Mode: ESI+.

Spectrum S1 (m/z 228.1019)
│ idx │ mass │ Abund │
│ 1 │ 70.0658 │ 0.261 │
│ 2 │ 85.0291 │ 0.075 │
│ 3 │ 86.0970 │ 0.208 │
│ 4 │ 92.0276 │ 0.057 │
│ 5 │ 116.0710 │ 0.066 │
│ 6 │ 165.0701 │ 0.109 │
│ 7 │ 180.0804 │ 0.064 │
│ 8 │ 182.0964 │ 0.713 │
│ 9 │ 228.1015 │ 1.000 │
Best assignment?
Peaks explained: 182.0964 C13H12N+, 70.0658 C4H8N+. Ion C14H14NO2+, likely [M+H]+ of C14H13NO2; structure open. Retention 3.7 min.

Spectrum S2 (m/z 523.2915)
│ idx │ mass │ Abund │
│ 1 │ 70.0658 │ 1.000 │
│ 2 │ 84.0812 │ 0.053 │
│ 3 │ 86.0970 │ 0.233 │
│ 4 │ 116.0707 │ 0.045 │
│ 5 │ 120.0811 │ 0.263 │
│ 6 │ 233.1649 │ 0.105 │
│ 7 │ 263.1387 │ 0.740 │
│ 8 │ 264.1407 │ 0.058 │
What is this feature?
Main product ions: 263.1387 C14H19N2O3+, 70.0658 C4H8N+. Ion C29H39N4O5+, likely [M+H]+ of C29H38N4O5; structure open. Retention 3.7 min.
Structure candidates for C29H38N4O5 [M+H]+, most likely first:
0.05 CCC(C)C(NC(=O)C(N)Cc1ccccc1)C(=O)N1CCCC1C(=O)NC(Cc1ccccc1)C(=O)O (in silico)
0.05 CC(C)CC(N)C(=O)NC(Cc1ccccc1)C(=O)N1CCCC1C(=O)NC(Cc1ccccc1)C(=O)O (in silico)
0.03 CC(C)CC(NC(=O)C(N)Cc1ccccc1)C(=O)N1CCCC1C(=O)NC(Cc1ccccc1)C(=O)O (in silico)
0.87 not listed

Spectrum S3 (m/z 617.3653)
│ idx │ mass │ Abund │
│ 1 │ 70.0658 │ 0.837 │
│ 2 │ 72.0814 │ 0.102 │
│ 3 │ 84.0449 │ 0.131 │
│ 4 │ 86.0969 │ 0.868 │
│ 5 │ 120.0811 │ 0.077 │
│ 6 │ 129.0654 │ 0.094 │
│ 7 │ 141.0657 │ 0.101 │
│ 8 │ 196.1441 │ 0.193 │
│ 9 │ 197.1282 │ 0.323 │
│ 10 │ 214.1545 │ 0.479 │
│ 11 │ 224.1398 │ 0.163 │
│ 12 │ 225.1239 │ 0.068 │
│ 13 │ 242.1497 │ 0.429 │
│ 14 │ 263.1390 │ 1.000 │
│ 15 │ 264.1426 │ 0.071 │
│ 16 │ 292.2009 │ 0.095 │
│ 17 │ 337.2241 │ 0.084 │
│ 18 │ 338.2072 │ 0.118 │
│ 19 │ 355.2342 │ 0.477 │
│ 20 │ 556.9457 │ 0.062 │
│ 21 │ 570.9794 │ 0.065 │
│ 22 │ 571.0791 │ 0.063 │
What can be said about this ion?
Assigned ions: 263.1390 C14H19N2O3+, 214.1545 C10H20N3O2+, 86.0969 C5H12N+, 70.0658 C4H8N+. Ion C31H49N6O7+, likely [M+H]+ of C31H48N6O7; structure open. Likely class: Polypeptides. Retention 3.7 min.

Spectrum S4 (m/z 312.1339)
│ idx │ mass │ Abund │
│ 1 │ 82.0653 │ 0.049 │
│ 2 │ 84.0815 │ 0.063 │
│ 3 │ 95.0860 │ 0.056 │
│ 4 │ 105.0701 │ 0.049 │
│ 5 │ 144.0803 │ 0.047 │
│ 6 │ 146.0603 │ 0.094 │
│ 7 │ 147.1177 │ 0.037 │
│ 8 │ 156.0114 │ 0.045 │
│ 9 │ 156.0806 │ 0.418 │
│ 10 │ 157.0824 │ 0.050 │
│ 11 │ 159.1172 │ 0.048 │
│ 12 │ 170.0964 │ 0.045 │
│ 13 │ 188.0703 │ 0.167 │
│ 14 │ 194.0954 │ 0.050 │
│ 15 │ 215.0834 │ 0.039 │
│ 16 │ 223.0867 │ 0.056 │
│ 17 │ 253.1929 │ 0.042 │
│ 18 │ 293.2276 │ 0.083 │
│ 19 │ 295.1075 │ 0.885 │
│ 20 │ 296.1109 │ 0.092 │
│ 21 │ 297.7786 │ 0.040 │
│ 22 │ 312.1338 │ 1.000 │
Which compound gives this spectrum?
Assigned ions: 295.1075 C17H15N2O3+, 188.0703 C11H10NO2+, 156.0806 C11H10N+, 146.0603 C9H8NO+, 95.0860 C7H11+, 84.0815 C5H10N+. Ion C17H18N3O3+, likely [M+H]+ of C17H17N3O3; structure open. Retention 3.8 min.

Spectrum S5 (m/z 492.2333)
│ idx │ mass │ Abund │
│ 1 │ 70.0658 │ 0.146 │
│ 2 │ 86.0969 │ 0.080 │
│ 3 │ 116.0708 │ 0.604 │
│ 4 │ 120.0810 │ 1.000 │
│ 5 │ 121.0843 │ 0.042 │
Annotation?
Peaks explained: 120.0810 C8H10N+, 116.0708 C5H10NO2+. The ion is C24H34N3O8+. Likely class: Carboxylic acids and derivatives. Retention 3.8 min.

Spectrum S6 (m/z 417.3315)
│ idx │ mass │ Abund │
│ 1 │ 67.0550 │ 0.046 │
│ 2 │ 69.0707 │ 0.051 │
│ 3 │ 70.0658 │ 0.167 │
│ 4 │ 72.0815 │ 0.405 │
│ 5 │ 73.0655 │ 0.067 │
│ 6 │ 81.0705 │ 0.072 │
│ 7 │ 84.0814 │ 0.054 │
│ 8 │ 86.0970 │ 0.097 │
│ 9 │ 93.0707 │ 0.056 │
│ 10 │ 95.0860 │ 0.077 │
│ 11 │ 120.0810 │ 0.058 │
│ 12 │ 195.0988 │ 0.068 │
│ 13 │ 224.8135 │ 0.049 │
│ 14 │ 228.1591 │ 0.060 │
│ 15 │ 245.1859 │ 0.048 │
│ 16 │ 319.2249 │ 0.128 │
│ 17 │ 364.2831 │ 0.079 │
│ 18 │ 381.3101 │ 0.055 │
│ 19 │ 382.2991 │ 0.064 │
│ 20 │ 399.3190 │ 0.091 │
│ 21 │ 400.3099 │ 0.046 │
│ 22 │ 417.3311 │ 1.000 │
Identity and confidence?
Fragments: 86.0970 C5H12N+, 72.0815 C4H10N+, 70.0658 C4H8N+. The ion is C22H45N2O5+. Retention 3.8 min.

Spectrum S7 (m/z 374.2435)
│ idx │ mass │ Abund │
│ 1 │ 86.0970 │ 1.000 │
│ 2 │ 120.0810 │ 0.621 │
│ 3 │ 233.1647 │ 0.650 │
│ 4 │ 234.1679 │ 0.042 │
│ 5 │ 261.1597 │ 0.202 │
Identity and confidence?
Main product ions: 233.1647 C14H21N2O+, 86.0970 C5H12N+. The ion is C21H32N3O3+. Retention 3.9 min.

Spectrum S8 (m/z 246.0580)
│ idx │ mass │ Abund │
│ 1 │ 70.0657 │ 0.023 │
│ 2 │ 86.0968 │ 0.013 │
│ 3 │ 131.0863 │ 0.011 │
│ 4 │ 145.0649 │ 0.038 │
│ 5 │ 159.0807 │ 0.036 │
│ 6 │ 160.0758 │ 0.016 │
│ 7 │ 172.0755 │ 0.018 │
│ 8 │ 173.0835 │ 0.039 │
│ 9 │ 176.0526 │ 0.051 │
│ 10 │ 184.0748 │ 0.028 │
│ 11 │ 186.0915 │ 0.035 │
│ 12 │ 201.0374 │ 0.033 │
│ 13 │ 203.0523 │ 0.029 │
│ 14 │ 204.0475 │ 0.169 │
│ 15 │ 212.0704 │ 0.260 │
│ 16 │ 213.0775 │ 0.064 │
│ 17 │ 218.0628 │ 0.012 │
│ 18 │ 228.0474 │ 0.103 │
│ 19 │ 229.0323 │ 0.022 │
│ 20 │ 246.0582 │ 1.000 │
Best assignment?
Peaks explained: 228.0474 C13H10NOS+, 212.0704 C13H10NO2+, 204.0475 C11H10NOS+. Ion C13H12NO2S+, likely [M+H]+ of C13H11NO2S; structure open. Retention 3.9 min.

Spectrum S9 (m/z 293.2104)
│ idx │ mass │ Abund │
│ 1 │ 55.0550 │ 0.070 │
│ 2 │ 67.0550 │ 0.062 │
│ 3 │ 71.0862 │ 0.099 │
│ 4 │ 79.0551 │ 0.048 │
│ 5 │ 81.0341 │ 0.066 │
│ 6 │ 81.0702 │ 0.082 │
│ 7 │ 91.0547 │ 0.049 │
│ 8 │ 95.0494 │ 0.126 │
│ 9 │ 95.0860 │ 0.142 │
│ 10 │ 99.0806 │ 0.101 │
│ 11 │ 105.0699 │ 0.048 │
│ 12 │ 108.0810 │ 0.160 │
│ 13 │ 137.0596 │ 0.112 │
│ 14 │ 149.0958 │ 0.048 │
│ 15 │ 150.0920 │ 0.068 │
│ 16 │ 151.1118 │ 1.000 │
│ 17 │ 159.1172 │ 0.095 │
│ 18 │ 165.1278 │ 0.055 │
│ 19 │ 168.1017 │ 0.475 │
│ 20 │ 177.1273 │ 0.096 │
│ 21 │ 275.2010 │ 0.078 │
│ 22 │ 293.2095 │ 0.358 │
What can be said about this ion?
Main product ions: 151.1118 C10H15O+, 137.0596 C8H9O2+, 95.0860 C7H11+, 95.0494 C6H7O+. The ion is C18H29O3+. Retention 4.0 min.

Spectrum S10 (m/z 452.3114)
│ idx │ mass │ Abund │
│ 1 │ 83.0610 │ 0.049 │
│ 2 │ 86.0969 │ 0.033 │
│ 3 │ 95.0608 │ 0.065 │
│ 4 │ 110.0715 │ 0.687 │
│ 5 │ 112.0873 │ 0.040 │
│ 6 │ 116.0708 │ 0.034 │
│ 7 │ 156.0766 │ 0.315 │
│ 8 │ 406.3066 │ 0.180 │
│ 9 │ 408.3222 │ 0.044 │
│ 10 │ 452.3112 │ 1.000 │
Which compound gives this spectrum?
Main product ions: 406.3066 C23H40N3O3+, 156.0766 C6H10N3O2+, 110.0715 C5H8N3+. Ion C24H42N3O5+, likely [M+H]+ of C24H41N3O5; structure open. Likely class: Carboxylic acids and derivatives. Retention 4.0 min.
Structure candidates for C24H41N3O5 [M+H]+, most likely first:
0.12 O=C(O)CCCCCCCCCCCCCCCCC(=O)NC(Cc1cnc[nH]1)C(=O)O (in silico)
0.04 O=C(CCCCCCCC1OC1CCCCCCCCO)NC(Cc1cnc[nH]1)C(=O)O (in silico)
0.84 not listed

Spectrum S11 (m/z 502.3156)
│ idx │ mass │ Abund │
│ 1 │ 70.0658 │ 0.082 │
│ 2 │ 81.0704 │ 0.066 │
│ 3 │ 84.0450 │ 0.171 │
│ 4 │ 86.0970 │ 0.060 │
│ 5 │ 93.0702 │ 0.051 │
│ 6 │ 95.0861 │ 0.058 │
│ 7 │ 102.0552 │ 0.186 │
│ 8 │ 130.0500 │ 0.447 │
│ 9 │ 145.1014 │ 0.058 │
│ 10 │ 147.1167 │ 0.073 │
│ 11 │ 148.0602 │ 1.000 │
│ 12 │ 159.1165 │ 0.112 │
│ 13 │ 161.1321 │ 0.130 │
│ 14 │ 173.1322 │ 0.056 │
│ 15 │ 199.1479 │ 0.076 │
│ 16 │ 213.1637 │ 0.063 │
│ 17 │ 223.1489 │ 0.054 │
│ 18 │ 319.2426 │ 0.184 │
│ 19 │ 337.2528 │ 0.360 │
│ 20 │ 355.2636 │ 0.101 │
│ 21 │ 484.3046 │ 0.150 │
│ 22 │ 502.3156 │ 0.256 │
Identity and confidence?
Fragments: 337.2528 C24H33O+, 148.0602 C5H10NO4+, 130.0500 C5H8NO3+. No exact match. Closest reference: Asp-bMCA, CC(CCC(=O)NC(CC(=O)O)C(=O)O)C1CCC2C3C(O)C(O)C4CC(O)CCC4(C)C3CCC12C ([M+H-2H2O]+ 488.3007), shifted by +14.0157 (+CH2). Ion formula C29H44NO6+. Reads as one more CH2 (methylated form or homolog). The formula is firmer than the structure. Retention 4.1 min.

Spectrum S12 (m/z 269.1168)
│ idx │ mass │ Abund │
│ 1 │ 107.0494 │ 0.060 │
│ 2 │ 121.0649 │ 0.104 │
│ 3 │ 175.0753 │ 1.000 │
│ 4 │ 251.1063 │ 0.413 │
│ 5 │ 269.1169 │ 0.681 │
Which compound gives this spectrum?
Fragments: 251.1063 C17H15O2+, 175.0753 C11H11O2+. The ion is C17H17O3+. Retention 4.1 min.

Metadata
Sample origin: Rattus norvegicus
MS platform: Q Exactive
Extract: methanol-water methanol-water (1:1)
Method: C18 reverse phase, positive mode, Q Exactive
Strain: Sprague Dawley
Time: time point 1
Treatment: prebiotic diet (GOS and polydextrose)
Latitude and longitude as deposited: 42.06 N, 87.67 W
Material: feces
Project: ONR Primary - Stool and Plasma
Keywords: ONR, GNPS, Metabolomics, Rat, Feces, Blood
